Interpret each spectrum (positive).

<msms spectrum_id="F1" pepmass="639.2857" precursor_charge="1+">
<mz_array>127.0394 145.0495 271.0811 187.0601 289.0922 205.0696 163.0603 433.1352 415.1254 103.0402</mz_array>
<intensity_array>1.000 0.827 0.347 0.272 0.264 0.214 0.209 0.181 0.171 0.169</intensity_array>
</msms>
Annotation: Likely formula C28H46O16 ([M+H]+, ion C28H47O16+). Retention time: 4.1 min.
Peaks: 433.1352 C18H25O12+ | 289.0922 C12H17O8+ | 271.0811 C12H15O7+ | 187.0601 C8H11O5+ | 163.0603 C6H11O5+ | 145.0495 C6H9O4+ | 127.0394 C6H7O3+

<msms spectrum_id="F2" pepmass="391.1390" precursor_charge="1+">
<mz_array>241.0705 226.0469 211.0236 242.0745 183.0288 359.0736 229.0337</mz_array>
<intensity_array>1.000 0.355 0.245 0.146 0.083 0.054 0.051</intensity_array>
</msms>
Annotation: Likely formula C20H22O8 ([M+H]+, ion C20H23O8+). Retention time: 5.3 min.
Candidates for C20H22O8 [M+H]+, with the chance of each: COc1ccc(C=CC(=O)c2c(O)c(OC)c(OC)c(OC)c2OC)cc1O: 13% | COc1cc(C2CC(=O)c3c(OC)c(OC)c(OC)c(OC)c3O2)ccc1O (in silico): 4% | COc1ccc(C2CC(=O)c3c(OC)c(OC)c(OC)c(OC)c3O2)cc1O (in silico): 3% | not listed: 80%
Peaks: 241.0705 C11H13O6+ | 229.0337 C9H9O7+ | 226.0469 C10H10O6+• | 211.0236 C9H7O6+ | 183.0288 C8H7O5+

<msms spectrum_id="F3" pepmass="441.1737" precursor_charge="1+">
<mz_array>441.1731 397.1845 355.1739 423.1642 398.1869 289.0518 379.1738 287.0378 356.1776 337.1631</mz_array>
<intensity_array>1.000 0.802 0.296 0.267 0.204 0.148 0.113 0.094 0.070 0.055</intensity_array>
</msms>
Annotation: Likely formula C19H30O10 ([M+Na]+, ion C19H30NaO10+). Retention time: 3.9 min.
Peaks: 441.1731 precursor | 423.1642 C19H28NaO9+ (H2O lost) | 397.1845 C18H30NaO8+ (CO2 lost) | 379.1738 C18H28NaO7+ (CH2O3 lost) | 355.1739 C16H28NaO7+ (C3H2O3 lost) | 337.1631 C16H26NaO6+ | 287.0378 C9H12NaO9+

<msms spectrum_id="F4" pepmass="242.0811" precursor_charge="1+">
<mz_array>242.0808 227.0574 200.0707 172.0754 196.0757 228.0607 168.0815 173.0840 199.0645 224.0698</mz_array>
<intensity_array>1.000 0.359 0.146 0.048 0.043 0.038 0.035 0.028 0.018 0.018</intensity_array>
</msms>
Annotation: Likely formula C14H11NO3 ([M+H]+, ion C14H12NO3+). Retention time: 5.1 min.
Candidates for C14H11NO3 [M+H]+, with the chance of each: 1,3-dihydroxy-N-methylacridone, Cn1c2ccccc2c(=O)c2c(O)cc(O)cc21: 49% | 3,8-dihydroxy-5-methylphenanthridin-6-one, Cn1c(=O)c2cc(O)ccc2c2ccc(O)cc21: 6% | 1,3-dihydroxy-8-methyl-10H-acridin-9-one, Cc1cccc2[nH]c3cc(O)cc(O)c3c(=O)c12: 5% | not listed: 40%
Peaks: 242.0808 precursor | 227.0574 C13H9NO3+• | 224.0698 C14H10NO2+ (H2O lost) | 200.0707 C12H10NO2+ (C2H2O lost) | 196.0757 C13H10NO+ (CH2O2 lost) | 172.0754 C11H10NO+ (C3H2O2 lost) | 168.0815 C12H10N+ (C2H2O3 lost)

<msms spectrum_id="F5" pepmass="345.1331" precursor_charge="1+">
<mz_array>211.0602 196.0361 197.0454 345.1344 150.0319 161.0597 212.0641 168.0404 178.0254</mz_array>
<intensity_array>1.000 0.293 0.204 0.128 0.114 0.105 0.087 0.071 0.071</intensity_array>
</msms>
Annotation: Likely formula C19H20O6 ([M+H]+, ion C19H21O6+). Retention time: 5.5 min.
Candidates for C19H20O6 [M+H]+, with the chance of each: COc1ccc(C2CC(=O)c3c(cc(OC)c(OC)c3OC)O2)cc1: 30% | COc1ccc(C=CC(=O)c2c(OC)cc(OC)c(OC)c2O)cc1: 3% | COc1ccc(C=CC(=O)c2c(O)cc(OC)c(OC)c2OC)cc1: 3% | not listed: 64%
Peaks: 345.1344 precursor | 211.0602 C10H11O5+ | 197.0454 C9H9O5+ | 196.0361 C9H8O5+• | 161.0597 C10H9O2+ | 150.0319 C8H6O3+•

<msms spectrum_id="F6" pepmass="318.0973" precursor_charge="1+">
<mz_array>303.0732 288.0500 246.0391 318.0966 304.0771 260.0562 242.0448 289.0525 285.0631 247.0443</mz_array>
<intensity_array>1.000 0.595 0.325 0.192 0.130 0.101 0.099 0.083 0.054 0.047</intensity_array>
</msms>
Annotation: Likely formula C16H15NO6 ([M+H]+, ion C16H16NO6+). Retention time: 4.8 min.
Peaks: 318.0966 precursor | 303.0732 C15H13NO6+• | 288.0500 C14H10NO6+ (C2H6 lost) | 260.0562 C13H10NO5+ (C3H6O lost) | 246.0391 C12H8NO5+ (C4H8O lost) | 242.0448 C13H8NO4+ (C3H8O2 lost)

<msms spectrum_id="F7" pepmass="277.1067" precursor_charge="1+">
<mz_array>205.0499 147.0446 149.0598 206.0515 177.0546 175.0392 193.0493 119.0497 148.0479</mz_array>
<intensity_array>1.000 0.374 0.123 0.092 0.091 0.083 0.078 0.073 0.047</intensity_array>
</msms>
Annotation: Likely formula C15H16O5 ([M+H]+, ion C15H17O5+). Retention time: 5.0 min.
Peaks: 205.0499 C11H9O4+ (C4H8O lost) | 193.0493 C10H9O4+ (C5H8O lost) | 177.0546 C10H9O3+ | 175.0392 C10H7O3+ | 149.0598 C9H9O2+ | 147.0446 C9H7O2+ | 119.0497 C8H7O+

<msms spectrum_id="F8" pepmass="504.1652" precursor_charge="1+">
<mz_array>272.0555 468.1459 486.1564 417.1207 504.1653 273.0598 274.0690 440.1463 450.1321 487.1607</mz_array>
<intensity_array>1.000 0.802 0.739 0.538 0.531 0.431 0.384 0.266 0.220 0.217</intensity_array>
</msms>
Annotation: Formula only (level 4): ion C28H26NO8+; adduct uncertain. Retention time: 5.2 min.
Peaks: 504.1653 precursor | 486.1564 C28H24NO7+ (H2O lost) | 468.1459 C28H22NO6+ (2 H2O lost) | 450.1321 C28H20NO5+ (3 H2O lost) | 440.1463 C24H24O8+• | 417.1207 C24H19NO6+• | 274.0690 C11H14O8+• | 272.0555 C14H10NO5+

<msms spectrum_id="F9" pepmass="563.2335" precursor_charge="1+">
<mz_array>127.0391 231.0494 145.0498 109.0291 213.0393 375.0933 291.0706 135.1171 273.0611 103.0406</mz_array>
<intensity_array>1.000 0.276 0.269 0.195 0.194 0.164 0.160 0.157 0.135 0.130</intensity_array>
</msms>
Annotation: Likely formula C25H38O14 ([M+H]+, ion C25H39O14+). Retention time: 4.6 min.
Peaks: 375.0933 C15H19O11+ | 291.0706 C11H15O9+ | 273.0611 C11H13O8+ | 231.0494 C9H11O7+ | 213.0393 C9H9O6+ | 145.0498 C6H9O4+ | 135.1171 C10H15+ | 127.0391 C6H7O3+ | 109.0291 C6H5O2+

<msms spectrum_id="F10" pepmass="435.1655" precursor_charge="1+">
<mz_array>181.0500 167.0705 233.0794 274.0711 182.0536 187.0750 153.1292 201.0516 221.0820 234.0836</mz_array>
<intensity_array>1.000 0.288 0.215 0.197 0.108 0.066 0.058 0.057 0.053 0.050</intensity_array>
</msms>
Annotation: Likely formula C22H26O9 ([M+H]+, ion C22H27O9+). Retention time: 4.2 min.
Candidates for C22H26O9 [M+H]+, with the chance of each: Ciwujiatone, COc1cc(C(=O)C2COC(c3cc(OC)c(O)c(OC)c3)C2CO)cc(OC)c1O: 45% | COc1cc(C2OCC3C2COC3(O)c2cc(OC)c(O)c(OC)c2)cc(OC)c1O (in silico): 3% | not listed: 52%
Peaks: 187.0750 C12H11O2+ | 181.0500 C9H9O4+ | 167.0705 C9H11O3+

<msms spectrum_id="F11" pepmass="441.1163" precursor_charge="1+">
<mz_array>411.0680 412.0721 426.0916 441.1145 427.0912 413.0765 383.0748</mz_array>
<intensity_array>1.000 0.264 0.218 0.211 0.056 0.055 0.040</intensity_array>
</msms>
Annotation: Likely formula C21H22O9 ([M+Na]+, ion C21H22NaO9+). Retention time: 5.5 min.
Candidates for C21H22O9 [M+Na]+, with the chance of each: Natsudaidain, COc1ccc(-c2oc3c(OC)c(OC)c(OC)c(OC)c3c(=O)c2O)cc1OC: 16% | Gardenin A, COc1cc(-c2cc(=O)c3c(O)c(OC)c(OC)c(OC)c3o2)cc(OC)c1OC: 4% | COc1ccc(-c2oc3c(OC)c(OC)c(OC)c(O)c3c(=O)c2OC)cc1OC: 4% | not listed: 76%
Peaks: 441.1145 precursor | 426.0916 C20H19NaO9+• | 411.0680 C19H16NaO9+ (C2H6 lost) | 383.0748 C18H16NaO8+ (C3H6O lost)

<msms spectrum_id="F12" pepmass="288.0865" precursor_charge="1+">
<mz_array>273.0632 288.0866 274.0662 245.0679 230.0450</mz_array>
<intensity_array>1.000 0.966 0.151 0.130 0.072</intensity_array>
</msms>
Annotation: Likely formula C15H13NO5 ([M+H]+, ion C15H14NO5+). Retention time: 5.2 min.
Peaks: 288.0866 precursor | 273.0632 C14H11NO5+• | 245.0679 C13H11NO4+• | 230.0450 C12H8NO4+ (C3H6O lost)

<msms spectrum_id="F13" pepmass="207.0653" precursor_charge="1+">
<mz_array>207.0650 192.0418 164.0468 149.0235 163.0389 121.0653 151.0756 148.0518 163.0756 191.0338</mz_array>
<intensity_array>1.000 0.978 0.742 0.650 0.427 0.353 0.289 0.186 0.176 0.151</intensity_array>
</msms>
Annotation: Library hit: Citropten; C11H10O4; [M+H]+; COc1cc(OC)c2ccc(=O)oc2c1. Retention time: 5.1 min.
Peaks: 207.0650 precursor | 192.0418 C10H8O4+• | 191.0338 C10H7O4+ (CH4 lost) | 164.0468 C9H8O3+• | 163.0756 C10H11O2+ (CO2 lost) | 163.0389 C9H7O3+ (C2H4O lost) | 151.0756 C9H11O2+ (C2O2 lost) | 149.0235 C8H5O3+ (C3H6O lost) | 148.0518 C9H8O2+• | 121.0653 C8H9O+ (C3H2O3 lost)

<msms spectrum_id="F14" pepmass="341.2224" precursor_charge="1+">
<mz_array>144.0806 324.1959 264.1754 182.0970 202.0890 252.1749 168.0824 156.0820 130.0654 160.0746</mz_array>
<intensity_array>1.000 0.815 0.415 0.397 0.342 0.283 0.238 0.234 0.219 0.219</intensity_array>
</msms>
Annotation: Tentative composition C21H29N2O2+. Retention time: 5.3 min.
Candidates for C21H28N2O2 [M+H]+, with the chance of each: 3-geranyl-2,3-dihydro-2,N(alpha)-cyclo-tryptophan, CC(C)=CCCC(C)=CCC12CC(C(=O)O)NC1Nc1ccccc12: 34% | CC(C)=CCCC(C)=CCc1cccc2[nH]cc(CC(N)C(=O)O)c12: 8% | CC(C)=CCCC(C)=CCc1cccc2c(CC(N)C(=O)O)c[nH]c12: 4% | CC(C)=CCCC(C)=CCc1[nH]c2ccccc2c1CC(N)C(=O)O: 3% | not listed: 51%
Peaks: 324.1959 C21H26NO2+ (NH3 lost) | 264.1754 C19H22N+ (C2H7NO2 lost) | 252.1749 C18H22N+ (C3H7NO2 lost) | 182.0970 C13H12N+ | 144.0806 C10H10N+ | 130.0654 C9H8N+

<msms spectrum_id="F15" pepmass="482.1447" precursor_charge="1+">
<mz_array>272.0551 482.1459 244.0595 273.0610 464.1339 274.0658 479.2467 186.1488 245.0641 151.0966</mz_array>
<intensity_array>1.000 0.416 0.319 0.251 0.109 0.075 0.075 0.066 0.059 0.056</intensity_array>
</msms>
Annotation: Likely formula C25H23NO9 ([M+H]+, ion C25H24NO9+). Retention time: 5.3 min.
Peaks: 482.1459 precursor | 464.1339 C25H22NO8+ (H2O lost) | 272.0551 C14H10NO5+

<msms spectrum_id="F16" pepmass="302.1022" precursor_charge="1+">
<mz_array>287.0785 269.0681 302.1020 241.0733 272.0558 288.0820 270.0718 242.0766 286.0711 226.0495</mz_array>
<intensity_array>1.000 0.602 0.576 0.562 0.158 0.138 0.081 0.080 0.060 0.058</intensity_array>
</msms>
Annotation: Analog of 2-hydroxy-1,3-dimethoxy-10-methylacridin-9-one (COc1cc2c(c(OC)c1O)c(=O)c1ccccc1n2C); mass difference +15.9949, +O. So [M+H]+ of C16H15NO5. Probably an extra oxygen (hydroxylated or oxidized form); the site is not known. Treat the relationship as a lead only. Retention time: 5.2 min.
Peaks: 302.1020 precursor | 287.0785 C15H13NO5+• | 286.0711 C15H12NO5+ (CH4 lost) | 272.0558 C14H10NO5+ (C2H6 lost) | 269.0681 C15H11NO4+• | 241.0733 C14H11NO3+• | 226.0495 C13H8NO3+ (C3H8O2 lost)

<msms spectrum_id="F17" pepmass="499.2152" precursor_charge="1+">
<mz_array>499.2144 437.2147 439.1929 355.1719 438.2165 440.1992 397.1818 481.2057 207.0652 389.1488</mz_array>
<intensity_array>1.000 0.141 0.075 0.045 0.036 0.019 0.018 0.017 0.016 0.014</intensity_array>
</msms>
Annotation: Likely formula C22H36O11 ([M+Na]+, ion C22H36NaO11+). Retention time: 4.4 min.
Candidates for C22H36O11 [M+Na]+, with the chance of each: CC(O)(CC(=O)O)CC(=O)OCC1OC(OC2CC3C(O)CC2(C)C3(C)C)C(O)C(O)C1O: 21% | not listed: 79%
Peaks: 499.2144 precursor | 481.2057 C22H34NaO10+ (H2O lost) | 439.1929 C20H32NaO9+ (C2H4O2 lost) | 437.2147 C21H34NaO8+ (CH2O3 lost) | 355.1719 C16H28NaO7+ | 207.0652 C11H11O4+

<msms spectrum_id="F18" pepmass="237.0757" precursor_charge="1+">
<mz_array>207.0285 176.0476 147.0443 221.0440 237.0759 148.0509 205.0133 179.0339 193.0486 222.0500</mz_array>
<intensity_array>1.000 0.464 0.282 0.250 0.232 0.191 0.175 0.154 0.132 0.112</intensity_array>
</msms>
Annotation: Likely formula C12H12O5 ([M+H]+, ion C12H13O5+). Retention time: 4.9 min.
Peaks: 237.0759 precursor | 221.0440 C11H9O5+ (CH4 lost) | 207.0285 C10H7O5+ (C2H6 lost) | 179.0339 C9H7O4+ (C3H6O lost) | 176.0476 C10H8O3+• | 147.0443 C9H7O2+ (C3H6O3 lost)

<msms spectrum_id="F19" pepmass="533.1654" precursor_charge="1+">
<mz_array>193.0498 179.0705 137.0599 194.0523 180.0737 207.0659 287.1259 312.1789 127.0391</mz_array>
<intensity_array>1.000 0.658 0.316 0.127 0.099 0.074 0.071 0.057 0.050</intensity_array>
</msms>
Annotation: Likely formula C26H28O12 ([M+H]+, ion C26H29O12+). Retention time: 4.2 min.
Peaks: 207.0659 C11H11O4+ | 193.0498 C10H9O4+ | 179.0705 C10H11O3+ | 137.0599 C8H9O2+ | 127.0391 C6H7O3+

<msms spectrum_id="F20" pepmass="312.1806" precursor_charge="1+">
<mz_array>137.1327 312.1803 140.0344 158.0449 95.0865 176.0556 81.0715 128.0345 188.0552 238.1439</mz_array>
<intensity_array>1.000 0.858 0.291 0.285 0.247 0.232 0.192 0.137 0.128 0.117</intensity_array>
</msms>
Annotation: Likely formula C16H25NO5 ([M+H]+, ion C16H26NO5+). Retention time: 4.1 min.
Peaks: 312.1803 precursor | 238.1439 C13H20NO3+ (C3H6O2 lost) | 188.0552 C7H10NO5+ | 176.0556 C6H10NO5+ | 158.0449 C6H8NO4+ | 140.0344 C6H6NO3+ | 137.1327 C10H17+ | 128.0345 C5H6NO3+ | 95.0865 C7H11+

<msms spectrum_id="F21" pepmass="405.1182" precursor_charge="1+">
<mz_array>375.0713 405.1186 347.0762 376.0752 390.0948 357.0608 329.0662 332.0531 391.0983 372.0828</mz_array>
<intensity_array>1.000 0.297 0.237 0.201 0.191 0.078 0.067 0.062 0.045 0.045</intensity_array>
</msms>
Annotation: Likely formula C20H20O9 ([M+H]+, ion C20H21O9+). Retention time: 5.5 min.
Peaks: 405.1186 precursor | 390.0948 C19H18O9+• | 375.0713 C18H15O9+ (C2H6 lost) | 357.0608 C18H13O8+ (C2H8O lost) | 347.0762 C17H15O8+ (C3H6O lost) | 329.0662 C17H13O7+ (C3H8O2 lost)

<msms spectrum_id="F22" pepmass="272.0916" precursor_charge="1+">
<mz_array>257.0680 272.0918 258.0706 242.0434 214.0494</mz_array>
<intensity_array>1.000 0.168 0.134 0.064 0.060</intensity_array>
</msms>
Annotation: Likely formula C15H13NO4 ([M+H]+, ion C15H14NO4+). Retention time: 5.2 min.
Peaks: 272.0918 precursor | 257.0680 C14H11NO4+• | 214.0494 C12H8NO3+ (C3H6O lost)

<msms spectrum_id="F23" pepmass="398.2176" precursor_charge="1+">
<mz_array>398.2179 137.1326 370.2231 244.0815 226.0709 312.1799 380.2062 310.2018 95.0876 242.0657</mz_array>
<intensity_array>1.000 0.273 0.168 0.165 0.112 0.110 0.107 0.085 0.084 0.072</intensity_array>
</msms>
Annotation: Composition C20H32NO7+; not identified further. Retention time: 5.4 min.
Peaks: 398.2179 precursor | 380.2062 C20H30NO6+ (H2O lost) | 370.2231 C19H32NO6+ (CO lost) | 312.1799 C16H26NO5+ (C4H6O2 lost) | 310.2018 C17H28NO4+ (C3H4O3 lost) | 244.0815 C10H14NO6+ | 242.0657 C10H12NO6+ | 226.0709 C10H12NO5+ | 137.1326 C10H17+

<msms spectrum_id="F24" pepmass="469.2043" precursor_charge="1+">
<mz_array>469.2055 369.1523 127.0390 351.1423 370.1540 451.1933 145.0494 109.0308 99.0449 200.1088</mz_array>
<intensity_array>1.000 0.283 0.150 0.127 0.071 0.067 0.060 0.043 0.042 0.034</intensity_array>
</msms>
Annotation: Likely formula C21H34O10 ([M+Na]+, ion C21H34NaO10+). Retention time: 4.5 min.
Peaks: 469.2055 precursor | 451.1933 C21H32NaO9+ (H2O lost) | 369.1523 C16H26NaO8+ | 351.1423 C16H24NaO7+ | 145.0494 C6H9O4+ | 127.0390 C6H7O3+ | 99.0449 C5H7O2+

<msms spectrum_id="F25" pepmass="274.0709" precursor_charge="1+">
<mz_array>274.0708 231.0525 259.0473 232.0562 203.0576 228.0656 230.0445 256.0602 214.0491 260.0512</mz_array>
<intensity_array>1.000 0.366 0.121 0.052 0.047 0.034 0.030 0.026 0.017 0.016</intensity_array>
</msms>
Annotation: Likely formula C14H11NO5 ([M+H]+, ion C14H12NO5+). Retention time: 4.6 min.
Peaks: 274.0708 precursor | 259.0473 C13H9NO5+• | 256.0602 C14H10NO4+ (H2O lost) | 231.0525 C12H9NO4+• | 230.0445 C12H8NO4+ (C2H4O lost) | 228.0656 C13H10NO3+ (CH2O2 lost) | 214.0491 C12H8NO3+ (C2H4O2 lost) | 203.0576 C11H9NO3+•

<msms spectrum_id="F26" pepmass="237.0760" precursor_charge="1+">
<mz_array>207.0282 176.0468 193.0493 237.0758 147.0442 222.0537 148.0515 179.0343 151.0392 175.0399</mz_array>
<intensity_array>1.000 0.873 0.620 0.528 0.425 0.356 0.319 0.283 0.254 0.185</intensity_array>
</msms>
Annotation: Likely formula C12H12O5 ([M+H]+, ion C12H13O5+). Retention time: 4.5 min.
Peaks: 237.0758 precursor | 207.0282 C10H7O5+ (C2H6 lost) | 193.0493 C10H9O4+ (C2H4O lost) | 179.0343 C9H7O4+ (C3H6O lost) | 176.0468 C10H8O3+• | 175.0399 C10H7O3+ (C2H6O2 lost) | 151.0392 C8H7O3+ (C4H6O2 lost) | 148.0515 C9H8O2+• | 147.0442 C9H7O2+ (C3H6O3 lost)

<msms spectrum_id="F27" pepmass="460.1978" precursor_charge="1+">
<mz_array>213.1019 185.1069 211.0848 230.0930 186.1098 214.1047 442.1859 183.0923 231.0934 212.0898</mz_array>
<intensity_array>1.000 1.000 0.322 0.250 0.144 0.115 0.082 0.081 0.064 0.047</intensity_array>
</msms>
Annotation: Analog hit: Scequinadoline I | CC(C)C1(O)NC(=O)C(CC2(O)c3ccccc3N3C(=O)C(C)(C)NC32)n2c1nc1ccccc1c2=O | [M+H-H2O]+ | delta -26.0157 | -C2H2. That gives C25H26N5O4+. Treat the relationship as a lead only. Retention time: 5.0 min.
Peaks: 442.1859 C25H24N5O3+ (H2O lost) | 230.0930 C12H12N3O2+ | 213.1019 C13H13N2O+ | 185.1069 C12H13N2+ | 183.0923 C12H11N2+

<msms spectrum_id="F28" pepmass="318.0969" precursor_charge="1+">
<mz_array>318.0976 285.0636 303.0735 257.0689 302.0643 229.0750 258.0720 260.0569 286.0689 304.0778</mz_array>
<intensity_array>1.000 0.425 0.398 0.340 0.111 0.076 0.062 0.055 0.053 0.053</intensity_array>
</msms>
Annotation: Likely formula C16H15NO6 ([M+H]+, ion C16H16NO6+). Retention time: 5.3 min.
Peaks: 318.0976 precursor | 303.0735 C15H13NO6+• | 285.0636 C15H11NO5+• | 257.0689 C14H11NO4+•

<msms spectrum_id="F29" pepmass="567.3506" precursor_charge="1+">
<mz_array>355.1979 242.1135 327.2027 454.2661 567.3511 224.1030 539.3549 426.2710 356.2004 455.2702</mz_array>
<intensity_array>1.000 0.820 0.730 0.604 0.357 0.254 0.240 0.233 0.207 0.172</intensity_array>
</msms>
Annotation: Likely formula C27H46N6O7 ([M+H]+, ion C27H47N6O7+). Retention time: 4.7 min.
Candidates for C27H46N6O7 [M+H]+, with the chance of each: Cyclo(glycylleucylvalylleucylprolylseryl), CC(C)CC1N=C(O)C(C(C)C)N=C(O)C(CC(C)C)N=C(O)CN=C(O)C(CO)N=C(O)C2CCCN2C1=O: 9% | CCC(C)C1NC(=O)CNC(=O)C(CO)NC(=O)C2CCCN2C(=O)C(C(C)CC)NC(=O)C(C(C)C)NC1=O (in silico): 6% | not listed: 85%
Peaks: 567.3511 precursor | 539.3549 C26H47N6O6+ (CO lost) | 454.2661 C21H36N5O6+ | 426.2710 C20H36N5O5+ | 355.1979 C16H27N4O5+ | 327.2027 C15H27N4O4+ | 242.1135 C10H16N3O4+ | 224.1030 C10H14N3O3+

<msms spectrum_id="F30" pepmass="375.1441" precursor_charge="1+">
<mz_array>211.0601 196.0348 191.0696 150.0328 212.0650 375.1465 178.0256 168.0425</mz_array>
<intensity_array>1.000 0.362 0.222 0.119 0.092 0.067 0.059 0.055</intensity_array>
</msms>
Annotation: Likely formula C20H22O7 ([M+H]+, ion C20H23O7+). Retention time: 5.1 min.
Peaks: 375.1465 precursor | 211.0601 C10H11O5+ | 191.0696 C11H11O3+

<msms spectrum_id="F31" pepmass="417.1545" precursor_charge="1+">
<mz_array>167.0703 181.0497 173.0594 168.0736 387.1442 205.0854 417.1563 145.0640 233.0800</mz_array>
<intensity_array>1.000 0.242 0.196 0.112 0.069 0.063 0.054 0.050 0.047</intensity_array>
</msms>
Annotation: Composition C22H25O8+; not identified further. Likely class: Furanoid lignans. Retention time: 4.2 min.
Candidates for C22H26O9 [M+H-H2O]+, with the chance of each: Ciwujiatone, COc1cc(C(=O)C2COC(c3cc(OC)c(O)c(OC)c3)C2CO)cc(OC)c1O: 34% | not listed: 66%
Peaks: 417.1563 precursor | 387.1442 C21H23O7+ (CH2O lost) | 205.0854 C12H13O3+ | 181.0497 C9H9O4+ | 173.0594 C11H9O2+ | 167.0703 C9H11O3+ | 145.0640 C10H9O+

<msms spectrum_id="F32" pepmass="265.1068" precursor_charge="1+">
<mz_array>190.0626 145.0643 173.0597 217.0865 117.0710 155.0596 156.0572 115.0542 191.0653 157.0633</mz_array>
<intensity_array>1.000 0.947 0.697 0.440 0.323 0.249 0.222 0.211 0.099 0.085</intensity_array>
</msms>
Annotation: Composition C14H17O5+; not identified further. Retention time: 4.6 min.
Candidates, with the chance of each: COC(=O)C=CC=Cc1cc(OC)c(O)c(OC)c1 as [M+H]+: 6% | COc1cc(C2OCC3C(O)OCC23)cc(OC)c1O as [M+H-H2O]+: 5% | not listed: 89%
Peaks: 217.0865 C13H13O3+ (CH4O2 lost) | 190.0626 C11H10O3+• | 173.0597 C11H9O2+ (C3H8O3 lost) | 156.0572 C11H8O+• | 145.0643 C10H9O+ | 115.0542 C9H7+

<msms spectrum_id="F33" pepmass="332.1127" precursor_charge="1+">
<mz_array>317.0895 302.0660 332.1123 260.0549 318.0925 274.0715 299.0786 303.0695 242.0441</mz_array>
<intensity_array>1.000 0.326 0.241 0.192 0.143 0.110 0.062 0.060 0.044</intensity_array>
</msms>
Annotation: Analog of buxifoliadine-H (COc1c(O)ccc2c(=O)c3c(O)cc(O)c(OC)c3n(C)c12); mass difference +14.0157, +CH2. That gives C17H17NO6 ([M+H]+). The scaffold is a hypothesis. Retention time: 5.1 min.
Peaks: 332.1123 precursor | 317.0895 C16H15NO6+• | 302.0660 C15H12NO6+ (C2H6 lost) | 274.0715 C14H12NO5+ (C3H6O lost) | 260.0549 C13H10NO5+ (C4H8O lost) | 242.0441 C13H8NO4+ (C4H10O2 lost)

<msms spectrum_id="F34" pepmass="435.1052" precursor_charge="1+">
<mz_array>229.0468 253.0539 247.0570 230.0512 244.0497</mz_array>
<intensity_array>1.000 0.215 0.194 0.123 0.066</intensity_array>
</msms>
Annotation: Composition C22H20NaO8+; not identified further. Retention time: 5.1 min.
Peaks: 247.0570 C11H12NaO5+ | 229.0468 C11H10NaO4+

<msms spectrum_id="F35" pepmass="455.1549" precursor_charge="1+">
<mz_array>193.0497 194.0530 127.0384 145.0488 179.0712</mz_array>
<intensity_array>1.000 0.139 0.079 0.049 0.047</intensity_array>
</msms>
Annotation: Composition C21H27O11+; not identified further. Retention time: 4.0 min.
Peaks: 193.0497 C10H9O4+ | 179.0712 C10H11O3+ | 145.0488 C6H9O4+ | 127.0384 C6H7O3+

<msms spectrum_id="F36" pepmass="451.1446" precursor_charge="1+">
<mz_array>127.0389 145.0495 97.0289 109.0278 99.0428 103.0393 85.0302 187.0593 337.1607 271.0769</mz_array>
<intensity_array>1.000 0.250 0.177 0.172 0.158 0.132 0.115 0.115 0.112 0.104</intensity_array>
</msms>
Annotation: Composition C18H27O13+; not identified further. Retention time: 4.1 min.
Peaks: 187.0593 C8H11O5+ | 145.0495 C6H9O4+ | 127.0389 C6H7O3+ | 109.0278 C6H5O2+ | 103.0393 C4H7O3+ | 97.0289 C5H5O2+

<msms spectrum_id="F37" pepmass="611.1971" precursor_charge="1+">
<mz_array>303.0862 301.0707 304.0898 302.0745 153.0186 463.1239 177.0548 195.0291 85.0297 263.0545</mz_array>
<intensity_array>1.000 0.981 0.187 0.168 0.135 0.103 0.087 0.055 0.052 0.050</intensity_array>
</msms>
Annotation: Tentative: Hesperidin (C28H34O15, [M+H]+), COc1ccc(C2CC(=O)c3c(O)cc(OC4OC(COC5OC(C)C(O)C(O)C5O)C(O)C(O)C4O)cc3O2)cc1O, or a close isomer. Alternative with the same formula: Neohesperidin (COc1ccc(C2CC(=O)c3c(O)cc(OC4OC(CO)C(O)C(O)C4OC4OC(C)C(O)C(O)C4O)cc3O2)cc1O). Retention time: 4.1 min.
Peaks: 303.0862 C16H15O6+ | 301.0707 C16H13O6+ | 263.0545 C13H11O6+ | 195.0291 C9H7O5+ | 177.0548 C10H9O3+ | 153.0186 C7H5O4+

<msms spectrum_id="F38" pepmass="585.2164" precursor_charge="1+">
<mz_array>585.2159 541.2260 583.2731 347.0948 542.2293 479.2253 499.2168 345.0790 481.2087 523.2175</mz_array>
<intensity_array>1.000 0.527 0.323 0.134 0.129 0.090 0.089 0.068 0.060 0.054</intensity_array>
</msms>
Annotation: Likely formula C25H38O14 ([M+Na]+, ion C25H38NaO14+). Retention time: 4.6 min.
Peaks: 585.2159 precursor | 541.2260 C24H38NaO12+ (CO2 lost) | 481.2087 C24H33O10+ | 479.2253 C23H36NaO9+ | 347.0948 C12H20NaO10+ | 345.0790 C12H18NaO10+

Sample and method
Source given for the study: food metagenome
MS platform: maXis
Method: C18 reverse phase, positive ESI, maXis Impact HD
Extract: ethanol-water
Material: food
Study: GFOP - Food - Plate1-26;28
Keywords: Food, Global FoodOmics, GFOP, Beverage
Repository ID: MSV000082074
